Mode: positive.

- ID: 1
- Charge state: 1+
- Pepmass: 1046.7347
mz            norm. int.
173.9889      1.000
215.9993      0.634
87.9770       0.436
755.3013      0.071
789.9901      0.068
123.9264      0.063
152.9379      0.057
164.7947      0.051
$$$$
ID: No confident match or formula. RT = 644 s

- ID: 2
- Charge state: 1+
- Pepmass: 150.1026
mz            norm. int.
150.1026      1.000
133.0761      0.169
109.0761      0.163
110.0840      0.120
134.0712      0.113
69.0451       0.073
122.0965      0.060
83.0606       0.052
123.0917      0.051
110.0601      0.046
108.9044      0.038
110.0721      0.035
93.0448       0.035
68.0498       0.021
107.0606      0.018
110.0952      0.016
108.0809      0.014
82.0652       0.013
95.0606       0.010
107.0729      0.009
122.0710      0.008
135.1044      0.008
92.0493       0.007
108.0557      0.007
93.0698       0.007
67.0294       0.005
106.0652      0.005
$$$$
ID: Ion formula C8H12N3+; adduct and structure open. (p = 1.00). RT = 707 s.
Peaks: m/z 68.0498 C4H6N+ loss of C4H6N2; m/z 69.0451 C3H5N2+ loss of C5H7N; m/z 82.0652 C5H8N+ loss of C3H4N2; m/z 83.0606 C4H7N2+ loss of C4H5N; m/z 92.0493 C6H6N+ loss of C2H6N2; m/z 93.0448 C5H5N2+ loss of C3H7N; m/z 93.0698 C7H9+ loss of CH3N3; m/z 95.0606 C5H7N2+ loss of C3H5N; m/z 107.0606 C6H7N2+ loss of C2H5N; m/z 108.0557 C5H6N3+ loss of C3H6; m/z 108.0809 C7H10N+ loss of CH2N2; m/z 109.0761 C6H9N2+ loss of C2H3N; m/z 110.0721 C5H8N3+ loss of C3H4; m/z 122.0710 C6H8N3+ loss of C2H4; m/z 123.0917 C7H11N2+ loss of HCN; m/z 133.0761 C8H9N2+ loss of NH3; m/z 134.0712 C7H8N3+ loss of CH4; m/z 150.1026 precursor

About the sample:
Sample origin: Mus musculus
Mass spectrometer: Q Exactive
Preparation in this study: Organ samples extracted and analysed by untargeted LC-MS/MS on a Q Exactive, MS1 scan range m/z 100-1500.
Sex: female
Material: lung
Project: ABX 3D Mouse Plates 22-28
